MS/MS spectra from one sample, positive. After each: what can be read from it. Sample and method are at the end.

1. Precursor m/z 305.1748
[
107.0853:25% "C8H11+"
145.1015:26% "C11H13+"
157.1014:24% "C12H13+"
171.1170:26% "C13H15+"
185.1327:24% "C14H17+"
241.1588:24% "C17H21O+ loss of CH2O2 + H2O"
245.1546:36% "C16H21O2+ loss of C2H4O2"
259.1705:37%
287.1652:60% "C18H23O3+ loss of H2O"
305.1755:100% "precursor"
]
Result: Composition C18H25O4+; not identified further. RT = 7.8 min

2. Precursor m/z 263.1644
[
119.0857:14% "C9H11+"
147.0806:14% "C10H11O+"
161.0964:17% "C11H13O+"
189.0911:14% "C12H13O2+ loss of C4H10O"
203.1070:14% "C13H15O2+ loss of C3H8O"
203.1433:13% "C14H19O+ loss of C2H4O2"
217.1229:15% "C14H17O2+ loss of C2H6O"
245.1178:14%
245.1541:19% "C16H21O2+ loss of H2O"
263.1647:100% "precursor"
]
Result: Composition C16H23O3+; not identified further. RT = 7.6 min

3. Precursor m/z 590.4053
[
93.0701:7% "C7H9+"
105.0700:6% "C8H9+"
107.0857:6% "C8H11+"
114.0552:30% "C5H8NO2+"
119.0858:6% "C9H11+"
131.0856:5% "C10H11+"
132.0656:6% "C5H10NO3+"
554.3875:7%
572.3956:100% "C34H54NO6+ loss of H2O"
590.4078:55% "precursor"
]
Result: Composition C34H56NO7+; not identified further. RT = 7.6 min

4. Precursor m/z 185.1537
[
81.0701:29% "C6H9+"
85.0650:49% "C5H9O+"
93.0700:33% "C7H9+ loss of C4H12O2"
95.0856:71% "C7H11+ loss of C4H10O2"
107.0856:34% "C8H11+ loss of C3H10O2"
109.1013:100% "C8H13+ loss of C3H8O2"
121.1013:21% "C9H13+ loss of C2H8O2"
149.1327:39% "C11H17+ loss of 2 H2O"
167.1432:45% "C11H19O+ loss of H2O"
185.1537:57% "precursor"
]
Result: C11H21O2+; most likely C11H20O2 as [M+H]+. No structure assigned. RT = 7.7 min

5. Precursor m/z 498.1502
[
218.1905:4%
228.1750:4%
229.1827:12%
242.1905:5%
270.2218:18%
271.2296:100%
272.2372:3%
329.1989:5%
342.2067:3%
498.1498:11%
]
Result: Not annotated. RT = 7.5 min

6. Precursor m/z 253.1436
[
107.0856:51% "C8H11+"
121.1013:100% "C9H13+"
133.1013:50% "C10H13+"
147.1170:61% "C11H15+"
175.1120:83% "C12H15O+ loss of C2H6O3"
193.1225:69% "C12H17O2+ loss of C2H4O2"
207.1381:51% "C13H19O2+ loss of CH2O2"
221.1175:49% "C13H17O3+ loss of CH4O"
235.1329:55% "C14H19O3+ loss of H2O"
253.1428:88% "precursor"
]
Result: C14H21O4+; most likely C14H20O4 as [M+H]+. No structure assigned. RT = 7.6 min

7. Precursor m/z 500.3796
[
115.0755:16% "C6H11O2+"
117.0912:100% "C6H13O2+"
175.1331:43% "C9H19O3+"
214.1594:41% "C15H20N+"
229.1829:55% "C16H23N+•"
233.1750:17% "C12H25O4+"
256.2064:20% "C18H26N+"
342.2797:36%
354.2798:9%
372.2906:44%
]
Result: Composition C24H54NO9+; not identified further. RT = 7.8 min

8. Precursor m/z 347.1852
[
107.0857:21% "C8H11+"
171.1172:23% "C13H15+"
199.1118:20% "C14H15O+"
269.1537:29% "C18H21O2+ loss of C2H6O3"
283.1692:40% "C19H23O2+ loss of CH2O2 + H2O"
287.1641:22% "C18H23O3+ loss of C2H4O2"
301.1800:33% "C19H25O3+ loss of CH2O2"
311.1643:27% "C20H23O3+ loss of 2 H2O"
329.1750:60% "C20H25O4+ loss of H2O"
347.1851:100% "precursor"
]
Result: Composition C20H27O5+; not identified further. RT = 7.8 min

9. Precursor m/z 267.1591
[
97.0649:31% "C6H9O+"
123.0806:16% "C8H11O+"
151.0755:16% "C9H11O2+"
151.1119:16% "C10H15O+"
189.1275:23% "C13H17O+ loss of C2H6O3"
193.1225:33% "C12H17O2+ loss of C3H6O2"
207.1382:99% "C13H19O2+ loss of C2H4O2"
217.1226:45% "C14H17O2+ loss of CH6O2"
235.1331:100% "C14H19O3+ loss of CH4O"
267.1591:85% "precursor"
]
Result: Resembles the [M+H]+ spectrum of Methyl jasmonate (CCC=CCC1C(=O)CCC1CC(=O)OC, m/z 225.1485); the precursor differs by +C2H2O. That gives C15H22O4 ([M+H]+). The scaffold is a hypothesis. RT = 7.8 min

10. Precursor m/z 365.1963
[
119.0856:48% "C9H11+"
157.1014:51% "C12H13+"
199.1119:51% "C14H15O+"
283.1694:49% "C19H23O2+ loss of CH6O4"
287.1642:51% "C18H23O3+ loss of C2H6O3"
301.1797:66% "C19H25O3+ loss of CH2O2 + H2O"
329.1750:73% "C20H25O4+ loss of 2 H2O"
347.1482:54%
347.1855:100% "C20H27O5+ loss of H2O"
365.1953:83% "precursor"
]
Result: C20H29O6+; most likely C20H28O6 as [M+H]+. No structure assigned. RT = 7.5 min

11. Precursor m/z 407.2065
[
107.0856:43% "C8H11+"
119.0858:46% "C9H11+"
133.1011:43% "C10H13+"
135.0805:43% "C9H11O+"
145.1013:47% "C11H13+"
157.1014:42% "C12H13+"
329.1752:44% "C20H25O4+ loss of C2H6O3"
371.1862:44% "C22H27O5+ loss of 2 H2O"
389.1968:72% "C22H29O6+ loss of H2O"
407.2080:100% "precursor"
]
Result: C22H31O7+; most likely C22H30O7 as [M+H]+. No structure assigned. RT = 7.8 min

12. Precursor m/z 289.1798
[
135.0804:23% "C9H11O+"
149.0962:100% "C10H13O+"
187.1117:15% "C13H15O+"
213.1275:25% "C15H17O+ loss of C3H8O2"
229.1585:15% "C16H21O+ loss of C2H4O2"
231.1381:34% "C15H19O2+ loss of C3H6O"
243.1383:16% "C16H19O2+ loss of C2H6O"
243.1749:14% "C17H23O+ loss of CH2O2"
271.1695:33% "C18H23O2+ loss of H2O"
289.1802:60% "precursor"
]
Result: Composition C18H25O3+; not identified further. RT = 7.5 min

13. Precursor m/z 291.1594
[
135.0805:47% "C9H11O+"
145.1013:36% "C11H13+"
157.1014:38% "C12H13+"
171.1169:36% "C13H15+"
185.1325:37% "C14H17+"
231.1388:45% "C15H19O2+ loss of C2H4O2"
245.1541:55% "C16H21O2+ loss of CH2O2"
273.1487:55% "C17H21O3+ loss of H2O"
273.1849:44%
291.1602:100% "precursor"
]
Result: Composition C17H23O4+; not identified further. RT = 7.8 min

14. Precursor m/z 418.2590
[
75.0443:8% "C3H7O2+"
117.0910:6% "C6H13O2+"
135.0805:100% "C9H11O+"
161.0963:12% "C11H13O+"
173.0962:18% "C12H13O+"
208.1333:5% "C12H18NO2+"
209.1173:32% "C12H17O3+"
251.1645:14% "C15H23O3+"
376.2123:39% "C21H30NO5+ loss of C3H6"
418.2575:82% "precursor"
]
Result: Composition C24H36NO5+; not identified further. Likely class: Benzene and substituted derivatives. RT = 7.5 min

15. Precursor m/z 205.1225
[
85.0286:18% "C4H5O2+"
107.0857:5% "C8H11+ loss of C5H6O2"
119.0857:9% "C9H11+ loss of C4H6O2"
121.1014:8% "C9H13+ loss of C4H4O2"
131.0857:6% "C10H11+ loss of C3H6O2"
145.1014:11% "C11H13+ loss of C2H4O2"
159.0807:11% "C11H11O+ loss of C2H6O"
159.1171:7% "C12H15+ loss of CH2O2"
163.1119:10% "C11H15O+ loss of C2H2O"
205.1227:100% "precursor"
]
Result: Composition C13H17O2+; not identified further. RT = 7.8 min

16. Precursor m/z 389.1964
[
93.0702:22% "C7H9+"
107.0858:23% "C8H11+"
145.1012:22% "C11H13+"
157.1015:23% "C12H13+"
171.1169:22% "C13H15+"
173.0965:22% "C12H13O+"
325.1803:30% "C21H25O3+ loss of CH2O2 + H2O"
343.1916:27% "C21H27O4+ loss of CH2O2"
371.1859:39% "C22H27O5+ loss of H2O"
389.1956:100% "precursor"
]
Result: Composition C22H29O6+; not identified further. RT = 7.8 min

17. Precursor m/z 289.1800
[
95.0493:21% "C6H7O+"
109.0649:47% "C7H9O+"
109.1014:18% "C8H13+"
145.1013:11% "C11H13+"
151.0755:100% "C9H11O2+"
175.0756:13% "C11H11O2+"
187.1121:12% "C13H15O+"
229.1587:12% "C16H21O+ loss of C2H4O2"
271.1700:22% "C18H23O2+ loss of H2O"
289.1808:47% "precursor"
]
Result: Composition C18H25O3+; not identified further. RT = 7.9 min

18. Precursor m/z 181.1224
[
93.0700:5% "C7H9+ loss of C4H8O2"
95.0856:6% "C7H11+ loss of C4H6O2"
107.0856:12% "C8H11+ loss of C3H6O2"
121.1013:10% "C9H13+ loss of C2H4O2"
125.0598:4% "C7H9O2+ loss of C4H8"
135.1169:23% "C10H15+ loss of CH2O2"
139.0755:4% "C8H11O2+ loss of C3H6"
145.1013:5% "C11H13+ loss of 2 H2O"
163.1119:19% "C11H15O+ loss of H2O"
181.1224:100% "precursor"
]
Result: Neutral formula C11H16O2 ([M+H]+); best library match Dihydroactinidiolide, SMILES CC1(C)CCCC2(C)OC(=O)C=C12. RT = 7.8 min

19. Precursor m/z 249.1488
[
95.0492:100% "C6H7O+"
111.0806:13% "C7H11O+"
119.0857:31% "C9H11+"
161.0963:12% "C11H13O+ loss of C4H8O2"
165.0912:18% "C10H13O2+ loss of C5H8O"
175.1119:12% "C12H15O+ loss of C3H6O2"
189.1275:15% "C13H17O+ loss of C2H4O2"
203.1433:30% "C14H19O+ loss of CH2O2"
231.1381:20% "C15H19O2+ loss of H2O"
249.1490:62% "precursor"
]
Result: C15H21O3+; most likely C15H20O3 as [M+H]+. No structure assigned. RT = 7.6 min

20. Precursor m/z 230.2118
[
81.0701:31% "C6H9+"
83.0857:44% "C6H11+"
95.0856:48% "C7H11+"
97.1013:55% "C7H13+"
107.0856:25% "C8H11+"
121.1013:46% "C9H13+"
135.1169:35% "C10H15+ loss of C3H13NO2"
177.1639:100% "C13H21+ loss of 2 H2O + NH3"
195.1745:56% "C13H23O+ loss of H2O + NH3"
212.2011:31% "C13H26NO+ loss of H2O"
]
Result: Composition C13H28NO2+; not identified further. RT = 7.6 min

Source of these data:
Source given for the study: environmental samples
Instrument: Q Exactive
Study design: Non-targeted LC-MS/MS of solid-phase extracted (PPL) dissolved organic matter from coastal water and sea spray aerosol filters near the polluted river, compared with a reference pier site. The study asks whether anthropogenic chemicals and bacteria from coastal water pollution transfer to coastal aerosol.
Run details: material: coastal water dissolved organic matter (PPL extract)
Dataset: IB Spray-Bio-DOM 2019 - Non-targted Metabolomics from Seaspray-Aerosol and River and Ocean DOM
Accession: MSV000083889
